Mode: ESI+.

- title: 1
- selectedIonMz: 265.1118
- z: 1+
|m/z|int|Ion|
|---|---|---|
|100.077|18||
|113.031|15||
|122.072|100|C8H10O+•|
|122.141|8||
|123.084|20||
|126.033|27||
|126.089|5||
|133.065|4||
|135.100|4||
|144.043|29|C7H4N4+•|
|144.815|3||
|146.043|8||
|149.097|3||
|158.081|13||
|170.849|7||
|174.838|3||
|177.116|3||
|183.053|5||
|188.987|3||
|200.034|3||
|233.086|3||
|246.040|5||
Call: The ion is C12H17N4OS+. Likely class: Diazines. Retention 91 s.

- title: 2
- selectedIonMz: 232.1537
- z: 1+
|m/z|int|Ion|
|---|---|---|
|100.038|5|C4H6NO2+|
|101.019|4||
|105.006|3||
|113.063|11||
|113.980|3||
|118.086|100|C5H12NO2+|
|119.084|7|C9H11+|
|126.055|3||
|130.062|6||
|134.890|5||
|142.054|4||
|144.080|6|C10H10N+|
|146.954|5||
|158.113|25||
|159.119|6||
|159.158|3||
|162.009|4||
|172.109|3||
|174.100|7||
Call: The ion is C11H22NO4+. Retention 118 s.

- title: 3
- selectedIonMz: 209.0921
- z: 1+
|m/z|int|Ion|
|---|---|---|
|103.053|6||
|104.047|24||
|107.046|10|C2H7N2O3+|
|109.050|5||
|110.947|7||
|117.057|35|C8H7N+•|
|118.063|100||
|118.131|6||
|119.063|7||
|120.045|60|C7H6NO+|
|120.103|7||
|121.080|15||
|122.088|8||
|128.057|10||
|128.093|5||
|129.053|5|C6H9O3+|
|132.045|46|C8H6NO+|
|137.109|8||
|146.058|62||
|146.101|13||
|146.136|5||
|147.056|6|C8H7N2O+|
Call: The ion is C10H13N2O3+. Retention 121 s.
Ranked candidates for C10H12N2O3 [M+H]+: Kynurenine, Nc1ccccc1C(=O)CC(N)C(=O)O: 0.10; not listed: 0.90

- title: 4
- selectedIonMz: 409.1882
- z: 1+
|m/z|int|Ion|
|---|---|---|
|118.063|12||
|119.058|4||
|123.054|4||
|124.978|4||
|130.061|6||
|132.083|9||
|136.921|5||
|142.065|6|C10H8N+|
|142.935|4||
|143.072|4||
|144.083|23||
|146.060|100|C9H8NO+|
|146.139|6||
|147.061|20||
|159.089|6||
|160.098|6||
|164.919|19||
|168.006|4|C5H7KNO3+|
|188.070|60|C11H10NO2+|
|188.195|4||
|189.066|7|C10H9N2O2+|
|235.053|5||
Call: Tentative composition C22H30KN2O3+. Retention 135 s.

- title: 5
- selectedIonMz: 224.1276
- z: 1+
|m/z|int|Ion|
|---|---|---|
|100.939|10||
|102.044|26||
|102.085|8||
|103.054|100|C8H7+|
|104.063|4||
|105.025|6||
|105.071|6||
|116.994|20||
|119.049|25|C8H7O+|
|120.061|23||
|122.937|5||
|123.048|7||
|123.088|10||
|125.049|5||
|129.989|20||
|132.077|5||
|136.063|13||
|144.076|8||
|151.053|19||
|172.115|5||
|177.056|10||
|203.803|9||
Call: The ion is C12H18NO3+. Retention 291 s.

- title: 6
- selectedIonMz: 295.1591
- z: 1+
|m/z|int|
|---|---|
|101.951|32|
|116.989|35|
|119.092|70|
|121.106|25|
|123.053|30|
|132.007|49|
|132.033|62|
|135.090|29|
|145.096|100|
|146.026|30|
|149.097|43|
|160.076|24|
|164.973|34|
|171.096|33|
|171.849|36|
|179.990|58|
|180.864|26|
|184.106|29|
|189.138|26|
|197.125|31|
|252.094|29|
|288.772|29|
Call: Unknown. Retention 481 s.

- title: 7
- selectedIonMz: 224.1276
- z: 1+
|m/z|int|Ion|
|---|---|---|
|100.942|9||
|101.019|9||
|103.053|100|C8H7+|
|104.961|11||
|105.069|28|C8H9+|
|108.083|7||
|108.995|6||
|115.051|8||
|117.056|10||
|119.049|61|C8H7O+|
|119.086|11||
|120.058|8||
|121.064|16|C8H9O+|
|121.097|7||
|122.017|7||
|123.024|7||
|123.079|12||
|133.106|7||
|144.091|9||
|150.041|11||
|168.084|11||
|216.104|20||
Call: The ion is C12H18NO3+. Retention 561 s.

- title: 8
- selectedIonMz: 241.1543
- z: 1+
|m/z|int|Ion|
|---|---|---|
|100.934|9||
|103.049|6|C3H7N2O2+|
|105.069|11|C8H9+|
|106.962|5||
|107.044|18||
|109.063|6||
|110.095|15||
|111.002|8||
|112.970|5||
|114.946|4||
|119.086|4||
|120.953|6||
|121.065|100|C8H9O+|
|121.112|15||
|122.069|11||
|123.078|22||
|127.131|5||
|128.060|7||
|130.067|10||
|155.113|6||
|161.025|4||
|175.055|5||
Call: The ion is C12H21N2O3+. Retention 735 s.

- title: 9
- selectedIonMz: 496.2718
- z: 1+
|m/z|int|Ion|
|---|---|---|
|105.069|47|C8H9+|
|107.086|50||
|126.024|30||
|133.103|34||
|135.084|23|C6H15OS+|
|143.087|35||
|145.108|41||
|147.117|52|C11H15+|
|155.080|37||
|157.105|100|C9H17S+|
|159.112|39||
|163.107|23||
|171.116|28|C13H15+|
|173.131|57|C13H17+|
|175.107|30||
|183.116|23|C14H15+|
|199.147|26|C15H19+|
|209.133|47|C16H17+|
|213.162|33|C16H21+|
|237.163|37|C18H21+|
|253.195|67|C19H25+|
|307.248|23|C16H35O5+|
Call: The ion is C26H42NO6S+. Retention 1018 s.

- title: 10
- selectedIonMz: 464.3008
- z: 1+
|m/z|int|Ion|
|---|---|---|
|105.069|69|C8H9+|
|107.084|85||
|109.101|100|C8H13+|
|119.086|62|C9H11+|
|121.099|68||
|131.086|67|C10H11+|
|133.101|54|C10H13+|
|143.085|65|C11H11+|
|145.100|97|C11H13+|
|147.116|83|C11H15+|
|155.086|56|C12H11+|
|157.100|91|C12H13+|
|159.115|93||
|183.115|47||
|185.129|46||
|197.131|76|C15H17+|
|199.146|59||
|209.131|83|C16H17+|
|211.146|60||
|213.162|49||
|251.178|65|C19H23+|
|307.242|64|C23H31+|
Call: The ion is C26H42NO6+. Likely class: Steroids and steroid derivatives. Retention 1365 s.

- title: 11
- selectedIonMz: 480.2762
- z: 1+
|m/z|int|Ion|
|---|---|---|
|105.071|27||
|107.085|23|C8H11+|
|109.100|22|C8H13+|
|110.104|19||
|119.091|19||
|121.101|21|C9H13+|
|126.021|100|C2H8NO3S+|
|143.090|20||
|145.100|24|C11H13+|
|147.116|36|C11H15+|
|159.116|59|C12H15+|
|161.120|26|C11H15N+•|
|171.117|58|C13H15+|
|173.131|53||
|185.126|19||
|187.143|18||
|195.118|21||
|199.149|45||
|201.161|19||
|209.131|37|C16H17+|
|213.160|26||
|227.149|33||
Call: The ion is C26H42NO5S+. Likely class: Steroids and steroid derivatives. Retention 1486 s.

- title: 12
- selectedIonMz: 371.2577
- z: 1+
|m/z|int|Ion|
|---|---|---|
|105.070|89|C8H9+|
|107.086|75|C8H11+|
|109.100|40||
|117.070|23|C9H9+|
|119.085|96|C9H11+|
|121.101|57|C9H13+|
|131.085|70|C10H11+|
|133.101|68|C10H13+|
|135.118|69||
|143.085|23|C11H11+|
|145.099|69||
|147.116|75|C11H15+|
|149.132|22|C11H17+|
|157.100|31|C12H13+|
|159.116|100|C12H15+|
|161.132|49|C12H17+|
|171.115|42||
|173.133|32||
|185.130|32||
|199.147|19|C15H19+|
|213.164|21|C16H21+|
|239.178|19|C18H23+|
Call: Tentative composition C24H35O3+. Retention 1762 s.

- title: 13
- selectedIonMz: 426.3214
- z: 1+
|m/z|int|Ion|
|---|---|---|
|105.070|55|C8H9+|
|107.086|66|C8H11+|
|109.100|34|C8H13+|
|119.085|68|C9H11+|
|121.100|34|C9H13+|
|131.085|34|C10H11+|
|133.100|61|C10H13+|
|145.101|77|C11H13+|
|147.116|56|C11H15+|
|157.101|40|C12H13+|
|159.116|73|C12H15+|
|161.132|35|C12H17+|
|171.116|37|C13H15+|
|173.132|28|C13H17+|
|185.132|45|C14H17+|
|199.147|60|C15H19+|
|213.164|83|C16H21+|
|227.175|47||
|239.179|40||
|254.203|34||
|355.263|100|C24H35O2+|
|356.267|35||
Call: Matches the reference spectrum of cholic acid. Formula C24H40O5, ion [M+NH4]+, structure CC(CCC(=O)O)C1CCC2C3C(O)CC4CC(O)CCC4(C)C3CC(O)C12C. Retention 2018 s.

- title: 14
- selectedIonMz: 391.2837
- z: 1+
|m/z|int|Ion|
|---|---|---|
|105.069|99|C8H9+|
|107.085|47|C8H11+|
|109.102|23||
|117.070|32|C9H9+|
|119.085|39|C9H11+|
|121.101|38|C9H13+|
|123.077|32||
|123.115|22||
|131.085|50|C10H11+|
|133.099|71||
|135.113|48||
|144.092|17||
|145.101|49|C11H13+|
|147.114|41||
|149.023|100|C8H5O3+|
|149.130|18||
|157.100|21|C12H13+|
|159.116|76|C12H15+|
|161.131|16||
|173.133|21||
|199.148|20|C15H19+|
|209.128|20||
Call: The ion is C24H39O4+. Retention 2032 s.

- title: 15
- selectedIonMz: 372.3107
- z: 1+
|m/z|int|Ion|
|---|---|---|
|105.069|38|C8H9+|
|107.084|61||
|109.101|29|C8H13+|
|117.068|18||
|119.087|39||
|121.100|29||
|123.081|26||
|123.109|22||
|129.077|42||
|130.077|11|C10H10+•|
|131.089|11||
|133.102|26||
|143.087|15||
|144.102|100||
|145.102|23||
|147.117|22|C11H15+|
|155.086|10|C12H11+|
|159.117|18|C12H15+|
|161.131|19||
|171.115|15|C13H15+|
|251.962|14||
|255.235|26||
Call: The ion is C21H42NO4+. Retention 2044 s.

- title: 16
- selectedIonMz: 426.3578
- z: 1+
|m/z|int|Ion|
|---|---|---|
|103.039|4|C4H7O3+|
|107.085|29|C8H11+|
|108.093|4||
|109.101|26|C8H13+|
|110.101|6||
|111.083|8||
|111.116|10|C8H15+|
|119.087|3||
|121.100|38|C9H13+|
|122.102|5||
|123.114|15||
|125.097|7||
|129.080|20||
|133.099|4||
|135.117|26|C10H15+|
|139.109|4||
|144.101|100|C7H14NO2+|
|145.104|14||
|149.129|11||
|162.113|6|C7H16NO3+|
|309.276|27||
|310.280|5||
Call: The ion is C25H48NO4+. Retention 2075 s.

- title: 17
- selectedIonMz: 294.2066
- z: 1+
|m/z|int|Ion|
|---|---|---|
|105.070|29|C8H9+|
|107.084|10||
|109.100|9||
|117.067|6||
|119.085|15|C9H11+|
|121.062|8||
|121.099|6||
|123.040|5||
|123.078|9||
|133.065|6|C9H9O+|
|133.099|25||
|134.104|5||
|135.080|7|C9H11O+|
|137.058|30||
|145.066|5||
|146.074|10||
|147.078|9||
|161.095|100|C11H13O+|
|162.101|11||
|165.055|14||
|175.109|12||
|179.104|16||
Call: The ion is C17H28NO3+. Retention 2099 s.

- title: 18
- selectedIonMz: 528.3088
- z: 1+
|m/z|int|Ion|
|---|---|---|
|101.058|20||
|104.106|80||
|105.066|16||
|105.109|9||
|107.084|11||
|109.106|24||
|111.047|9||
|113.056|13||
|117.072|10||
|119.085|28|C9H11+|
|121.101|24|C9H13+|
|123.082|14||
|125.000|18|C2H6O4P+|
|133.098|15||
|135.076|10||
|135.111|16||
|147.119|10||
|161.134|10||
|173.077|15||
|184.073|100|C5H15NO4P+|
|283.258|16||
|311.292|17|C20H39O2+|
Call: Fragments are those of a lysophosphatidylcholine. Mass fits LPC 19:5, C27H46NO7P, as [M+H]+. Double-bond position and branching are not determined. Retention 2105 s.

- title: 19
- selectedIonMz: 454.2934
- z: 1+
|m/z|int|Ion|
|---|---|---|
|100.076|9|C5H10NO+|
|101.060|9|C5H9O2+|
|103.075|17|C5H11O2+|
|107.085|17|C8H11+|
|109.102|100|C8H13+|
|110.109|12||
|111.042|8||
|111.117|18|C8H15+|
|117.090|14|C6H13O2+|
|121.095|19||
|123.117|35|C9H15+|
|124.014|9||
|125.094|13||
|133.098|9||
|135.114|12||
|147.103|9||
|175.110|7|C12H15O+|
|257.241|15||
|282.278|51|C18H36NO+|
|283.285|19||
|313.271|59||
|314.279|11||
Call: LPE 16:0, C21H44NO7P, [M+H]+; lysophosphatidylethanolamine by its class-specific fragments. Retention 2116 s.

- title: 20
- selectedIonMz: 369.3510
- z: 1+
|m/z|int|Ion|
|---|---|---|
|105.070|100|C8H9+|
|106.073|11||
|107.085|54|C8H11+|
|109.101|80|C8H13+|
|111.118|9||
|119.086|64|C9H11+|
|120.087|11||
|121.099|40||
|123.117|24|C9H15+|
|124.118|9||
|133.100|56|C10H13+|
|135.117|36|C10H15+|
|145.101|16|C11H13+|
|147.117|84|C11H15+|
|148.120|14||
|149.129|19||
|159.117|12|C12H15+|
|161.131|45|C12H17+|
|162.134|9||
|173.132|9|C13H17+|
|175.146|12||
|250.965|10||
Call: The ion is C27H45+. Retention 2139 s.

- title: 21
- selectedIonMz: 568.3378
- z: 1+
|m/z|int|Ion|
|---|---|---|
|104.107|45|C5H14NO+|
|124.999|14|C2H6O4P+|
|166.062|4||
|184.073|100|C5H15NO4P+|
|184.194|3||
|185.076|5||
Call: LPC 22:6, C30H50NO7P, [M+H]+; lysophosphatidylcholine by its class-specific fragments. Retention 2140 s.

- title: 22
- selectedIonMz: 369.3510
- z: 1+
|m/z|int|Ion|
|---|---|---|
|105.069|89|C8H9+|
|107.085|71|C8H11+|
|109.101|100|C8H13+|
|119.085|64|C9H11+|
|121.101|43|C9H13+|
|123.116|22|C9H15+|
|131.087|16||
|133.100|50|C10H13+|
|135.115|40||
|145.100|17|C11H13+|
|147.117|97|C11H15+|
|148.117|11||
|149.132|12|C11H17+|
|159.117|18|C12H15+|
|161.130|48||
|175.146|17||
|248.991|13||
|250.967|67||
|251.966|11||
|265.022|10||
|267.000|37||
|281.050|10||
Call: The ion is C27H45+. Retention 2167 s.

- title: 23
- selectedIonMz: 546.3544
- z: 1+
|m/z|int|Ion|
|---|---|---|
|104.107|67|C5H14NO+|
|105.110|5||
|124.999|17|C2H6O4P+|
|166.063|4|C5H13NO3P+|
|184.073|100|C5H15NO4P+|
|185.075|7||
Call: [M+H]+ of LPC 20:3, C28H52NO7P (rule-based lipid annotation). Retention 2183 s.

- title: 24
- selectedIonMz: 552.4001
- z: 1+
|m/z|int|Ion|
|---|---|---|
|104.107|71|C5H14NO+|
|105.108|5||
|109.102|4||
|124.999|12||
|166.061|4||
|173.083|4||
|184.073|100|C5H15NO4P+|
|184.190|4||
|185.077|5||
|207.032|7||
|266.999|8||
|281.049|5||
Call: [M+H]+ of LPC 20:0, C28H58NO7P (rule-based lipid annotation). Retention 2209 s.

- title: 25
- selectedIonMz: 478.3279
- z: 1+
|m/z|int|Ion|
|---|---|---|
|104.109|16||
|106.989|13|C2H4O3P+|
|109.100|19||
|123.112|9||
|124.999|100|C2H6O4P+|
|125.999|5||
|136.992|6||
|155.006|5||
|155.084|5||
|163.016|84|C5H8O4P+|
|164.018|6||
|166.064|29|C12H8N+|
|167.060|4||
|177.114|4||
|181.025|18|C5H10O5P+|
|184.069|14||
|207.029|5||
|283.261|9|C18H35O2+|
|310.307|19||
|341.305|22|C21H41O3+|
|419.254|6|C21H40O6P+|
|478.327|5|C24H49NO6P+ precursor|
Call: The ion is C24H49NO6P+. Retention 2217 s.

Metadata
Listed for the study as a whole: rat, mouse
Acquired on: 6530 QTOF/MS
Preparation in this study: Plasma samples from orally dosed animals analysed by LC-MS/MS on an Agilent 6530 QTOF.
Sample metadata: material: plasma
Project: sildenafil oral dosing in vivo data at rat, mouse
